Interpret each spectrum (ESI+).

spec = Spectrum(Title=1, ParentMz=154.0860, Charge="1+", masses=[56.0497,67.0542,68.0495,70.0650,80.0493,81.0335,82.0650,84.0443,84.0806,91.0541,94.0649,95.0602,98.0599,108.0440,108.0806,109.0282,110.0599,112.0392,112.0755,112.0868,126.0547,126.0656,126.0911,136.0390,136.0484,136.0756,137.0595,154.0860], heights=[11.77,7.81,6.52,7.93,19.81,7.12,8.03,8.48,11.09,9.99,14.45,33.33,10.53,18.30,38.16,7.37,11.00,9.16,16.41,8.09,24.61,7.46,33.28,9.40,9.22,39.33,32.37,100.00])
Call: Composition C8H12NO2+; not identified further. Confidence 0.99. Retention time: 0.3 min.
Fragment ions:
- 56.0497 C3H6N+ (C5H6O2 lost)
- 67.0542 C5H7+ (C3H5NO2 lost)
- 68.0495 C4H6N+ (C4H6O2 lost)
- 70.0650 C4H8N+ (C4H4O2 lost)
- 80.0493 C5H6N+ (C3H6O2 lost)
- 81.0335 C5H5O+ (C3H7NO lost)
- 82.0650 C5H8N+ (C3H4O2 lost)
- 84.0443 C4H6NO+ (C4H6O lost)
- 84.0806 C5H10N+ (C3H2O2 lost)
- 91.0541 C7H7+ (CH5NO2 lost)
- 94.0649 C6H8N+ (C2H4O2 lost)
- 98.0599 C5H8NO+ (C3H4O lost)
- 108.0440 C6H6NO+ (C2H6O lost)
- 108.0806 C7H10N+ (CH2O2 lost)
- 109.0282 C6H5O2+ (C2H7N lost)
- 110.0599 C6H8NO+ (C2H4O lost)
- 112.0392 C5H6NO2+ (C3H6 lost)
- 112.0755 C6H10NO+ (C2H2O lost)
- 126.0547 C6H8NO2+ (C2H4 lost)
- 126.0911 C7H12NO+ (CO lost)
- 136.0756 C8H10NO+ (H2O lost)
- 137.0595 C8H9O2+ (NH3 lost)
- 154.0860 precursor

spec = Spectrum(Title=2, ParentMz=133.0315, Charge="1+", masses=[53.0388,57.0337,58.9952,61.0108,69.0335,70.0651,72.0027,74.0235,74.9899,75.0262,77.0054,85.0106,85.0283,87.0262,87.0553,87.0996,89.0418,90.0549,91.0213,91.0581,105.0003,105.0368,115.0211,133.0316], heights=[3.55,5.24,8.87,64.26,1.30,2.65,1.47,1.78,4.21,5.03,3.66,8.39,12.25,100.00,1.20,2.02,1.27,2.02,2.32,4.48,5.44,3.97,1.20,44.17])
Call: Composition C5H9O2S+; not identified further. Class: Lactones. Confidence 1.00. Retention time: 0.4 min.
Fragment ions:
- 57.0337 C3H5O+ (C2H4OS lost)
- 58.9952 C2H3S+ (C3H6O2 lost)
- 61.0108 C2H5S+ (C3H4O2 lost)
- 74.9899 C2H3OS+ (C3H6O lost)
- 75.0262 C3H7S+ (C2H2O2 lost)
- 85.0106 C4H5S+ (CH4O2 lost)
- 85.0283 C4H5O2+ (CH4S lost)
- 87.0262 C4H7S+ (CH2O2 lost)
- 105.0003 C3H5O2S+ (C2H4 lost)
- 133.0316 precursor

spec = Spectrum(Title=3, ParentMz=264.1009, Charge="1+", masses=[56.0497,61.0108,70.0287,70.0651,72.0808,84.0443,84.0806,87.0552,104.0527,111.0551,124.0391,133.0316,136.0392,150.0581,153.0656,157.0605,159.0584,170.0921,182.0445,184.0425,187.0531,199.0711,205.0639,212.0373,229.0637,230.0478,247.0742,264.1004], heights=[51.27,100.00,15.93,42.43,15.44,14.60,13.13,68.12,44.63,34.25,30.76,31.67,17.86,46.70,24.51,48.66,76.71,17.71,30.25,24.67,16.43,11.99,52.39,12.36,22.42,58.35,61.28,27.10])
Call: Ion C9H18N3O4S+, likely [M+H]+ of C9H17N3O4S; structure open. Class: Carboxylic acids and derivatives. Confidence 0.99. Retention time: 0.4 min.
Ranked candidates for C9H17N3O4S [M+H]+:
- Asn-Met, CSCCC(NC(=O)C(N)CC(N)=O)C(=O)O (0.47)
- not listed (0.53)
Fragment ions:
- 56.0497 C3H6N+
- 61.0108 C2H5S+
- 70.0287 C3H4NO+
- 70.0651 C4H8N+
- 72.0808 C4H10N+
- 84.0443 C4H6NO+
- 84.0806 C5H10N+
- 87.0552 C3H7N2O+
- 104.0527 C4H10NS+
- 111.0551 C5H7N2O+
- 124.0391 C6H6NO2+
- 133.0316 C5H9O2S+
- 136.0392 C7H6NO2+
- 150.0581 C5H12NO2S+
- 153.0656 C7H9N2O2+
- 157.0605 C6H9N2O3+
- 159.0584 C6H11N2OS+
- 170.0921 C7H12N3O2+ (C2H6O2S lost)
- 184.0425 C8H10NO2S+ (CH8N2O2 lost)
- 187.0531 C7H11N2O2S+ (C2H7NO2 lost)
- 199.0711 C8H11N2O4+ (CH7NS lost)
- 205.0639 C7H13N2O3S+ (C2H5NO lost)
- 229.0637 C9H13N2O3S+ (H2O + NH3 lost)
- 247.0742 C9H15N2O4S+ (NH3 lost)
- 264.1004 precursor

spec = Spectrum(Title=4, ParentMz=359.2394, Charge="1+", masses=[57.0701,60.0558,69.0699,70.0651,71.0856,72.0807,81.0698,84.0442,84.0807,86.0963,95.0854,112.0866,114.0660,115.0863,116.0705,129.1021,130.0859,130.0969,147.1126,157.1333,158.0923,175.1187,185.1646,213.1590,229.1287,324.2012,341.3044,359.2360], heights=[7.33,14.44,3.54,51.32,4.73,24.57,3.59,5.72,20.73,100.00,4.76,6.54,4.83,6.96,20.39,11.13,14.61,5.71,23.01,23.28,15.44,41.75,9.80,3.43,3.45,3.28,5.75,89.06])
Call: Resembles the [M+H]+ spectrum of leucylisoleucylarginine (CCC(C)C(NC(=O)C(N)CC(C)C)C(=O)NC(CCCN=C(N)N)C(=O)O, m/z 401.2871); the precursor differs by -C3H6. Formula C15H30N6O4, [M+H]+. The formula is firmer than the structure. Retention time: 0.4 min.
Fragment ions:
- 69.0699 C5H9+
- 70.0651 C4H8N+
- 72.0807 C4H10N+
- 84.0442 C4H6NO+
- 84.0807 C5H10N+
- 86.0963 C5H12N+
- 112.0866 C5H10N3+
- 114.0660 C4H8N3O+
- 115.0863 C5H11N2O+
- 116.0705 C5H10NO2+
- 129.1021 C6H13N2O+
- 130.0859 C6H12NO2+
- 130.0969 C5H12N3O+
- 147.1126 C6H15N2O2+
- 157.1333 C8H17N2O+
- 158.0923 C6H12N3O2+
- 175.1187 C6H15N4O2+
- 229.1287 C9H17N4O3+
- 359.2360 precursor

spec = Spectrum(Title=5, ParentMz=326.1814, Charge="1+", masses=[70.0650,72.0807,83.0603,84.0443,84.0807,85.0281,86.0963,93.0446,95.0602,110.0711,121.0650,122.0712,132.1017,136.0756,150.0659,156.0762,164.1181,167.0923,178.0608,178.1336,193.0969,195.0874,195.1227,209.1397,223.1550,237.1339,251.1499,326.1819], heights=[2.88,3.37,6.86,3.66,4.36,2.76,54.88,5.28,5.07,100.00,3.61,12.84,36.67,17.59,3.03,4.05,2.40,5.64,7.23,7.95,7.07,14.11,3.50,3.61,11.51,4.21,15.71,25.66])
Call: Ion C14H24N5O4+, likely [M+H]+ of C14H23N5O4; structure open. Class: Polypeptides. Confidence 0.94. Retention time: 0.4 min.
Fragment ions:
- 83.0603 C4H7N2+
- 84.0807 C5H10N+
- 86.0963 C5H12N+
- 93.0446 C5H5N2+
- 95.0602 C5H7N2+
- 110.0711 C5H8N3+
- 122.0712 C6H8N3+
- 132.1017 C6H14NO2+
- 136.0756 C8H10NO+
- 156.0762 C6H10N3O2+
- 167.0923 C7H11N4O+
- 178.0608 C8H8N3O2+
- 178.1336 C10H16N3+
- 193.0969 C10H13N2O2+
- 195.0874 C8H11N4O2+
- 223.1550 C11H19N4O+
- 237.1339 C11H17N4O2+ (C3H7NO2 lost)
- 251.1499 C12H19N4O2+ (C2H5NO2 lost)
- 326.1819 precursor

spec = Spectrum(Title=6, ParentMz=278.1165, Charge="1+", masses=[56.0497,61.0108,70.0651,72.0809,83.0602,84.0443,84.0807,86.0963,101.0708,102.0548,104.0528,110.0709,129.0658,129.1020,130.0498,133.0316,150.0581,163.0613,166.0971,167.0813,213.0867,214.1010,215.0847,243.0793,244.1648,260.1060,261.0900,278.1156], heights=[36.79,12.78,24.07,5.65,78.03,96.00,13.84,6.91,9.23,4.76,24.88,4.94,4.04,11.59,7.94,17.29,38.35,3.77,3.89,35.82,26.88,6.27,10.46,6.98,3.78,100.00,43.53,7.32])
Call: Ion C10H20N3O4S+, likely [M+H]+ of C10H19N3O4S; structure open. Class: Carboxylic acids and derivatives. Confidence 0.99. Retention time: 0.5 min.
Ranked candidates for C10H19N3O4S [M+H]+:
- Gln-Met, CSCCC(NC(=O)C(N)CCC(N)=O)C(=O)O (0.45)
- not listed (0.55)
Fragment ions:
- 56.0497 C3H6N+
- 61.0108 C2H5S+
- 70.0651 C4H8N+
- 72.0809 C4H10N+
- 83.0602 C4H7N2+
- 84.0443 C4H6NO+
- 84.0807 C5H10N+
- 86.0963 C5H12N+
- 101.0708 C4H9N2O+
- 102.0548 C4H8NO2+
- 104.0528 C4H10NS+
- 110.0709 C5H8N3+
- 129.0658 C5H9N2O2+
- 129.1020 C6H13N2O+
- 130.0498 C5H8NO3+
- 133.0316 C5H9O2S+
- 150.0581 C5H12NO2S+
- 167.0813 C8H11N2O2+
- 213.0867 C9H13N2O4+ (CH7NS lost)
- 214.1010 C9H16N3OS+ (CH2O2 + H2O lost)
- 215.0847 C9H15N2O2S+ (CH5NO2 lost)
- 243.0793 C10H15N2O3S+ (H2O + NH3 lost)
- 260.1060 C10H18N3O3S+ (H2O lost)
- 261.0900 C10H17N2O4S+ (NH3 lost)
- 278.1156 precursor

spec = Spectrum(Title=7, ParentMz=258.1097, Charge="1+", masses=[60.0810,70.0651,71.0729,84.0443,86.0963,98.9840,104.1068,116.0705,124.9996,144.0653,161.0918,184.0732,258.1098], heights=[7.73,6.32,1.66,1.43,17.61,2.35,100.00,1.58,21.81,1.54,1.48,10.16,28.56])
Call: Not annotated. Retention time: 0.5 min.

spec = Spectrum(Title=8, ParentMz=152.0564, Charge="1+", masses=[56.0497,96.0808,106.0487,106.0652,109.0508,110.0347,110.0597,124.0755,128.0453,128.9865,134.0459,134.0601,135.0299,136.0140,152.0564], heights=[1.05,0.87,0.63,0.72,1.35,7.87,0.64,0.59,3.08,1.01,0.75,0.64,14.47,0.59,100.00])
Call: Putatively guanine (C5H5N5O, [M+H]+): Nc1nc(=O)c2[nH]cnc2[nH]1. Belongs to Imidazopyrimidines. Retention time: 0.5 min.
Fragment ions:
- 109.0508 C4H5N4+ (HNCO lost)
- 110.0347 C4H4N3O+ (CH2N2 lost)
- 134.0459 C5H4N5+ (H2O lost)
- 135.0299 C5H3N4O+ (NH3 lost)
- 152.0564 precursor

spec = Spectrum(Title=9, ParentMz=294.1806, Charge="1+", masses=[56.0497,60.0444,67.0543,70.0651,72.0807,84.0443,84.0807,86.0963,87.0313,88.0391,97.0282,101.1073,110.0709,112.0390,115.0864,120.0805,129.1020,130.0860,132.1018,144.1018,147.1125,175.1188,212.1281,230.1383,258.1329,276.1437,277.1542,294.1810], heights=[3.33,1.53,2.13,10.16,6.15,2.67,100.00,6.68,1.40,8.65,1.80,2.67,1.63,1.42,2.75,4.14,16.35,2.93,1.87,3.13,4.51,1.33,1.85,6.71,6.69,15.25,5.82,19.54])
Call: Composition C15H24N3O3+; not identified further. Class: Carboxylic acids and derivatives. Confidence 1.00. Retention time: 0.5 min.
Fragment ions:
- 70.0651 C4H8N+
- 72.0807 C4H10N+
- 84.0807 C5H10N+
- 86.0963 C5H12N+
- 88.0391 C3H6NO2+
- 120.0805 C8H10N+
- 129.1020 C6H13N2O+
- 147.1125 C6H15N2O2+
- 277.1542 C15H21N2O3+ (NH3 lost)
- 294.1810 precursor

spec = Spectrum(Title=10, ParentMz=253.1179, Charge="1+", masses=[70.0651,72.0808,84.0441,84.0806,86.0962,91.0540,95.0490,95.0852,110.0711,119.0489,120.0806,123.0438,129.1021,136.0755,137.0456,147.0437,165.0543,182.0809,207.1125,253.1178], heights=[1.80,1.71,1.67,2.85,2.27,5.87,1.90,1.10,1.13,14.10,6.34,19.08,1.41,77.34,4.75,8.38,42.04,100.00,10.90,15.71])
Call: Ion C12H17N2O4+, likely [M+H]+ of C12H16N2O4; structure open. Class: Carboxylic acids and derivatives. Confidence 0.99. Retention time: 0.6 min.
Ranked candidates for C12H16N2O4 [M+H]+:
- CC(N)C(=O)NC(Cc1ccc(O)cc1)C(=O)O (0.50)
- CNCC(=O)NC(Cc1ccc(O)cc1)C(=O)O (0.03)
- not listed (0.47)
Fragment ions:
- 91.0540 C7H7+
- 119.0489 C8H7O+
- 120.0806 C8H10N+
- 123.0438 C7H7O2+
- 136.0755 C8H10NO+
- 147.0437 C9H7O2+
- 165.0543 C9H9O3+ (C3H8N2O lost)
- 182.0809 C9H12NO3+ (C3H5NO lost)
- 207.1125 C11H15N2O2+ (CH2O2 lost)
- 253.1178 precursor

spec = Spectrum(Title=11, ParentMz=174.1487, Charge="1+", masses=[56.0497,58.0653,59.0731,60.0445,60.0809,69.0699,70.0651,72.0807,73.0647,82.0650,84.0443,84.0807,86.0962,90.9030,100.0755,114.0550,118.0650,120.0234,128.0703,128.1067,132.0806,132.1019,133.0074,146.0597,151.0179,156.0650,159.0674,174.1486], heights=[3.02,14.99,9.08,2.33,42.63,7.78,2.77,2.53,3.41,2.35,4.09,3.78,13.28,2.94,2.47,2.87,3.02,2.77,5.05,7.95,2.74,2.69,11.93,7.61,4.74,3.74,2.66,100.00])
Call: Composition C9H20NO2+; not identified further. Confidence 1.00. Retention time: 0.6 min.
Ranked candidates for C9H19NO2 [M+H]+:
- 3-methyl-2-(trimethylammonio)pentanoate, CCC(C)C(C(=O)[O-])[N+](C)(C)C (0.17)
- [(1S)-1-carboxy-3-methylbutyl]-trimethylazanium, CC(C)CC(C(=O)[O-])[N+](C)(C)C (0.11)
- not listed (0.72)
Fragment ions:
- 56.0497 C3H6N+
- 58.0653 C3H8N+
- 60.0445 C2H6NO+
- 60.0809 C3H10N+
- 69.0699 C5H9+
- 70.0651 C4H8N+
- 72.0807 C4H10N+
- 73.0647 C4H9O+
- 82.0650 C5H8N+ (C4H12O2 lost)
- 84.0443 C4H6NO+ (C5H14O lost)
- 84.0807 C5H10N+ (C4H10O2 lost)
- 86.0962 C5H12N+ (C4H8O2 lost)
- 100.0755 C5H10NO+ (C4H10O lost)
- 128.1067 C7H14NO+ (C2H6O lost)
- 132.1019 C6H14NO2+ (C3H6 lost)
- 174.1486 precursor

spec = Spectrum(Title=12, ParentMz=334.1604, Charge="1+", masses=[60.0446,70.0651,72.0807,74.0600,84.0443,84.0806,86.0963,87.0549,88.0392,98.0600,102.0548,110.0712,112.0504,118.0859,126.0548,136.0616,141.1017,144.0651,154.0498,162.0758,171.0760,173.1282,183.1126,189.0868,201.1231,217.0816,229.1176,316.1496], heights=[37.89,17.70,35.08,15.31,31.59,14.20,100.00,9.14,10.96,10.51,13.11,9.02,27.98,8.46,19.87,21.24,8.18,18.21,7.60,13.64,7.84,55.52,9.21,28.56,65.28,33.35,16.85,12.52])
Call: Ion C13H24N3O7+, likely [M+H]+ of C13H23N3O7; structure open. Confidence 0.96. Retention time: 0.6 min.
Fragment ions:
- 60.0446 C2H6NO+
- 70.0651 C4H8N+
- 72.0807 C4H10N+
- 74.0600 C3H8NO+
- 84.0443 C4H6NO+
- 84.0806 C5H10N+
- 86.0963 C5H12N+
- 87.0549 C3H7N2O+
- 88.0392 C3H6NO2+
- 98.0600 C5H8NO+
- 102.0548 C4H8NO2+
- 110.0712 C5H8N3+
- 112.0504 C4H6N3O+
- 118.0859 C5H12NO2+
- 126.0548 C6H8NO2+
- 141.1017 C7H13N2O+
- 144.0651 C6H10NO3+
- 154.0498 C7H8NO3+
- 162.0758 C6H12NO4+
- 171.0760 C7H11N2O3+
- 173.1282 C8H17N2O2+
- 183.1126 C9H15N2O2+
- 189.0868 C7H13N2O4+
- 201.1231 C9H17N2O3+
- 217.0816 C8H13N2O5+
- 229.1176 C10H17N2O4+
- 316.1496 C13H22N3O6+ (H2O lost)

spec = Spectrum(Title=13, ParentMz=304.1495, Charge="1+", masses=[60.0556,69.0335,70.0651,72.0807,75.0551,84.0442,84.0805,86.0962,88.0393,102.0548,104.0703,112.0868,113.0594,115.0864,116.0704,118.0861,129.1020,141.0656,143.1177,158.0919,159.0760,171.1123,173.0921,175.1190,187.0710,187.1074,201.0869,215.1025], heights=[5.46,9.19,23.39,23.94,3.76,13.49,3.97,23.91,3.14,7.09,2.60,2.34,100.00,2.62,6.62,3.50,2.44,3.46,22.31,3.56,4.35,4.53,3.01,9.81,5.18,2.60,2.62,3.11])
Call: Ion C12H22N3O6+, likely [M+H]+ of C12H21N3O6; structure open. Confidence 0.94. Retention time: 0.6 min.
Fragment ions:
- 69.0335 C4H5O+
- 70.0651 C4H8N+
- 72.0807 C4H10N+
- 84.0442 C4H6NO+
- 86.0962 C5H12N+
- 102.0548 C4H8NO2+
- 113.0594 C6H9O2+
- 116.0704 C5H10NO2+
- 143.1177 C7H15N2O+
- 159.0760 C6H11N2O3+
- 171.1123 C8H15N2O2+
- 187.0710 C7H11N2O4+

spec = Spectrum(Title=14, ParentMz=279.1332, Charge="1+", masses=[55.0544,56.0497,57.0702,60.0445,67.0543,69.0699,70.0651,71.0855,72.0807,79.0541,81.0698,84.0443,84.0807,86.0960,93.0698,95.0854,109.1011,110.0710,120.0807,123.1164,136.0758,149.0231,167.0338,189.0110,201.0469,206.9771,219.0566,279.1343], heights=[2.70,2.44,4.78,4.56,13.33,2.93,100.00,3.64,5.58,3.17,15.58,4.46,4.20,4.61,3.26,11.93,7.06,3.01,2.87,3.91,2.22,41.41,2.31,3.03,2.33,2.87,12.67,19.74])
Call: Ion C14H19N2O4+, likely [M+H]+ of C14H18N2O4; structure open. Class: Carboxylic acids and derivatives. Confidence 0.92. Retention time: 0.8 min.
Ranked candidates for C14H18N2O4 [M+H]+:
- prolyltyrosine, O=C(O)C(Cc1ccc(O)cc1)NC(=O)C1CCCN1 (0.49)
- O=CN(C1CCCN1)C(Cc1ccc(O)cc1)C(=O)O (0.03)
- not listed (0.48)
Fragment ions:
- 57.0702 C4H9+
- 60.0445 C2H6NO+
- 67.0543 C5H7+
- 70.0651 C4H8N+
- 72.0807 C4H10N+
- 81.0698 C6H9+
- 84.0443 C4H6NO+
- 84.0807 C5H10N+
- 86.0960 C5H12N+
- 95.0854 C7H11+
- 109.1011 C8H13+
- 149.0231 C8H5O3+
- 279.1343 precursor

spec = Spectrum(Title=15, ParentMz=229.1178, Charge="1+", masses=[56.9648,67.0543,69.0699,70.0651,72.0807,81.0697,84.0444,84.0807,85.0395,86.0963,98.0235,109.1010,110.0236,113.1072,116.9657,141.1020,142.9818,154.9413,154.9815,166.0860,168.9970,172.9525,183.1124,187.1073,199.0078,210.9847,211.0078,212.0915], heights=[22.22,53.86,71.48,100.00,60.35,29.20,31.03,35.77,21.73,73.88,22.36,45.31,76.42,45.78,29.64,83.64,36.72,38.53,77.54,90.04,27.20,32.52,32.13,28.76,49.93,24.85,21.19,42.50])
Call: Composition C10H17N2O4+; not identified further. Confidence 0.99. Retention time: 0.9 min.
Fragment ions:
- 67.0543 C5H7+
- 69.0699 C5H9+
- 70.0651 C4H8N+
- 72.0807 C4H10N+
- 81.0697 C6H9+
- 84.0444 C4H6NO+
- 84.0807 C5H10N+
- 85.0395 C3H5N2O+
- 86.0963 C5H12N+
- 98.0235 C4H4NO2+
- 109.1010 C8H13+
- 110.0236 C5H4NO2+
- 113.1072 C6H13N2+
- 141.1020 C7H13N2O+ (C3H4O3 lost)
- 166.0860 C9H12NO2+ (CH5NO2 lost)
- 183.1124 C9H15N2O2+ (CH2O2 lost)
- 187.1073 C8H15N2O3+ (C2H2O lost)
- 212.0915 C10H14NO4+ (NH3 lost)

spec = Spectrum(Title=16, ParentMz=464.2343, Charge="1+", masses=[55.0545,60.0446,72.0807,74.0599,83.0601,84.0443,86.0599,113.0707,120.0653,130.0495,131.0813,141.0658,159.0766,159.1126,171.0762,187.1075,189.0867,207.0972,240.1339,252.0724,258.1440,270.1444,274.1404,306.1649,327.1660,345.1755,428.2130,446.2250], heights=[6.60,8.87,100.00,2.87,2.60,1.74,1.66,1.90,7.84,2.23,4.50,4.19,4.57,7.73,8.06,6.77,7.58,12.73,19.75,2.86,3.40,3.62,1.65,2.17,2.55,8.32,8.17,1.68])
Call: Ion C18H34N5O9+, likely [M+H]+ of C18H33N5O9; structure open. Class: Polypeptides. Confidence 0.97. Retention time: 1.0 min.
Ranked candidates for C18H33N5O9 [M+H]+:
- CC(N)C(=O)NC(CO)C(=O)NC(C(=O)NC(CO)C(=O)NC(C(=O)O)C(C)O)C(C)C (in silico) (0.12)
- not listed (0.88)
Fragment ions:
- 55.0545 C4H7+
- 60.0446 C2H6NO+
- 72.0807 C4H10N+
- 120.0653 C4H10NO3+
- 131.0813 C5H11N2O2+
- 141.0658 C6H9N2O2+
- 159.0766 C6H11N2O3+
- 159.1126 C7H15N2O2+
- 171.0762 C7H11N2O3+
- 187.1075 C8H15N2O3+
- 189.0867 C7H13N2O4+
- 207.0972 C7H15N2O5+
- 240.1339 C11H18N3O3+
- 345.1755 C14H25N4O6+
- 428.2130 C18H30N5O7+ (2 H2O lost)

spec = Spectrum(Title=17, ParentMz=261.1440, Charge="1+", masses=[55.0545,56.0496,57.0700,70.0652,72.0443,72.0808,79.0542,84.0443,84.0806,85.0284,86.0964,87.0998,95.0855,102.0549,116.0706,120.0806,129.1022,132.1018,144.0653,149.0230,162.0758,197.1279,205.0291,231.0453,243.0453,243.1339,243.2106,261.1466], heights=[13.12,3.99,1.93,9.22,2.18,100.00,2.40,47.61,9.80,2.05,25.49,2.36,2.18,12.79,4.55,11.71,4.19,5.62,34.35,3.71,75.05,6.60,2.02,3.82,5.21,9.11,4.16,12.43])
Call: Level 3: related to the [M+H]+ ion of Val-Glu, CC(C)C(N)C(=O)NC(CCC(=O)O)C(=O)O, with +CH2 (+14.0157 Da). That gives C11H20N2O5 ([M+H]+). The scaffold is a hypothesis. Retention time: 1.6 min.
Fragment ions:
- 55.0545 C4H7+
- 72.0808 C4H10N+
- 84.0443 C4H6NO+
- 86.0964 C5H12N+
- 102.0549 C4H8NO2+
- 116.0706 C5H10NO2+
- 144.0653 C6H10NO3+
- 162.0758 C6H12NO4+ (C5H9NO lost)
- 261.1466 precursor

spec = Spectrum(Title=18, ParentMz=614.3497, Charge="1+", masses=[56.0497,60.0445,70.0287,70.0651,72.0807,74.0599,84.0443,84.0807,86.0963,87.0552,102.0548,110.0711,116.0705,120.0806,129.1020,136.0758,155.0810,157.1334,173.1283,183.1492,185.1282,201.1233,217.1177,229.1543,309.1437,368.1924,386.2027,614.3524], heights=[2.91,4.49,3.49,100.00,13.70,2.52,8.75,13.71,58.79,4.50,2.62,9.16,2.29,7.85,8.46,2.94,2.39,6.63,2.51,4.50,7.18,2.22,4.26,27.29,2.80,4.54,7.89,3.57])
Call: Ion C27H48N7O9+, likely [M+H]+ of C27H47N7O9; structure open. Class: Polypeptides. Confidence 0.98. Retention time: 2.3 min.
Fragment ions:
- 60.0445 C2H6NO+
- 70.0651 C4H8N+
- 72.0807 C4H10N+
- 84.0443 C4H6NO+
- 84.0807 C5H10N+
- 86.0963 C5H12N+
- 87.0552 C3H7N2O+
- 110.0711 C5H8N3+
- 120.0806 C8H10N+
- 129.1020 C6H13N2O+
- 157.1334 C8H17N2O+
- 183.1492 C10H19N2O+
- 185.1282 C9H17N2O2+
- 217.1177 C9H17N2O4+
- 229.1543 C11H21N2O3+
- 368.1924 C16H26N5O5+
- 386.2027 C16H28N5O6+
- 614.3524 precursor

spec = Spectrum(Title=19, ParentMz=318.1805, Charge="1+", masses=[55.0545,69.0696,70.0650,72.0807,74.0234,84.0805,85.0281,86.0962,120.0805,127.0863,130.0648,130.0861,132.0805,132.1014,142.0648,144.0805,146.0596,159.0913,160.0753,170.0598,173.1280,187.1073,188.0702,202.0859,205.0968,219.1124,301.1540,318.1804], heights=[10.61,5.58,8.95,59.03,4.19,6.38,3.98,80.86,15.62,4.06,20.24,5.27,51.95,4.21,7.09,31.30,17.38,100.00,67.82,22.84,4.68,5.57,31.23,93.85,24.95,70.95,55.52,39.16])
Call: Ion C17H24N3O3+, likely [M+H]+ of C17H23N3O3; structure open. Class: Carboxylic acids and derivatives. Confidence 0.95. Retention time: 2.4 min.
Ranked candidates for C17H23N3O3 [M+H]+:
- COC(=O)C(Cc1c[nH]c2ccccc12)NC(=O)C(N)C(C)C (in silico) (0.22)
- not listed (0.78)
Fragment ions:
- 55.0545 C4H7+
- 69.0696 C5H9+
- 70.0650 C4H8N+
- 72.0807 C4H10N+
- 74.0234 C2H4NO2+
- 84.0805 C5H10N+
- 86.0962 C5H12N+
- 120.0805 C8H10N+
- 127.0863 C6H11N2O+
- 130.0648 C9H8N+
- 130.0861 C6H12NO2+
- 132.0805 C9H10N+
- 132.1014 C6H14NO2+
- 142.0648 C10H8N+
- 144.0805 C10H10N+
- 146.0596 C9H8NO+
- 159.0913 C10H11N2+
- 160.0753 C10H10NO+
- 170.0598 C11H8NO+
- 173.1280 C8H17N2O2+
- 187.1073 C8H15N2O3+
- 188.0702 C11H10NO2+
- 202.0859 C12H12NO2+
- 205.0968 C11H13N2O2+
- 219.1124 C12H15N2O2+ (C5H9NO lost)
- 301.1540 C17H21N2O3+ (NH3 lost)
- 318.1804 precursor

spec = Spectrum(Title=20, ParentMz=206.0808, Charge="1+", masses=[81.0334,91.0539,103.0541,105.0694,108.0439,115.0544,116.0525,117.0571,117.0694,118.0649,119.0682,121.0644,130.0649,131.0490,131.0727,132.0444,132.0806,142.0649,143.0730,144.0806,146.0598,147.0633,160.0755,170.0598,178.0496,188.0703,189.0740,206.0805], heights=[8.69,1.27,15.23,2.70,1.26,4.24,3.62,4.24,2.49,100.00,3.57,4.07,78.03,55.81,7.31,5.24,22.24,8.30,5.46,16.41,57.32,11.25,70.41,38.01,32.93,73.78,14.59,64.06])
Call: Neutral formula C11H11NO3 ([M+H]+); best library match Indolelactic acid, SMILES O=C(O)C(O)Cc1c[nH]c2ccccc12. (Indoles and derivatives). Retention time: 2.4 min.
Fragment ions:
- 115.0544 C9H7+ (C2H5NO3 lost)
- 117.0694 C9H9+ (C2H3NO3 lost)
- 118.0649 C8H8N+ (piece *c1c[nH]c2ccccc12)
- 130.0649 C9H8N+ indolylmethyl (quinolinium)
- 132.0806 C9H10N+ (piece *Cc1c[nH]c2ccccc12)
- 142.0649 C10H8N+ (CH2O2 + H2O lost)
- 144.0806 C10H10N+ (CH2O3 lost)
- 146.0598 C9H8NO+ (C2H4O2 lost)
- 160.0755 C10H10NO+ (CH2O2 lost)
- 170.0598 C11H8NO+ (2 H2O lost)
- 188.0703 C11H10NO2+ (H2O lost)
- 206.0805 precursor

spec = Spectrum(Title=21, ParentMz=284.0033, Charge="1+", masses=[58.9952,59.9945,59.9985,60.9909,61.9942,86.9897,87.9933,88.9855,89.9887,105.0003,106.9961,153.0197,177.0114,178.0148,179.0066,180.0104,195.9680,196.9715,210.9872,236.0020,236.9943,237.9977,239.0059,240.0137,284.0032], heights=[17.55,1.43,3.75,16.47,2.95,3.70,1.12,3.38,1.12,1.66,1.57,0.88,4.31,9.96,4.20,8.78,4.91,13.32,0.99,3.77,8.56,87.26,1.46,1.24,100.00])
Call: Not annotated. Retention time: 2.5 min.

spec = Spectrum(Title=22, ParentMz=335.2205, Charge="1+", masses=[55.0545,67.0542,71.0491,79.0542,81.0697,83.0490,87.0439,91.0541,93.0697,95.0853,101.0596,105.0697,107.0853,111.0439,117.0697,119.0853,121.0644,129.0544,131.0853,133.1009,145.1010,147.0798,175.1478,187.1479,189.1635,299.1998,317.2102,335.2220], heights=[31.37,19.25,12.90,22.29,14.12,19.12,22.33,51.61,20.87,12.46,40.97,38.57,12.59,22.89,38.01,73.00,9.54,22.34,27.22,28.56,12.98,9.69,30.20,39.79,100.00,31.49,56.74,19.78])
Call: Composition C20H31O4+; not identified further. Confidence 1.00. Retention time: 2.6 min.
Fragment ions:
- 55.0545 C4H7+
- 67.0542 C5H7+
- 71.0491 C4H7O+
- 79.0542 C6H7+
- 81.0697 C6H9+
- 83.0490 C5H7O+
- 87.0439 C4H7O2+
- 91.0541 C7H7+
- 93.0697 C7H9+
- 95.0853 C7H11+
- 101.0596 C5H9O2+
- 105.0697 C8H9+
- 107.0853 C8H11+
- 111.0439 C6H7O2+
- 117.0697 C9H9+
- 119.0853 C9H11+
- 121.0644 C8H9O+
- 129.0544 C6H9O3+
- 131.0853 C10H11+
- 133.1009 C10H13+
- 145.1010 C11H13+
- 147.0798 C10H11O+
- 175.1478 C13H19+
- 187.1479 C14H19+
- 189.1635 C14H21+
- 299.1998 C20H27O2+ (2 H2O lost)
- 317.2102 C20H29O3+ (H2O lost)
- 335.2220 precursor

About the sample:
MS platform: Q Exactive
Method: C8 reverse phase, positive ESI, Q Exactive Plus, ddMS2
Run type: pooled QC
Study: Mice GIMap Stomach Positive
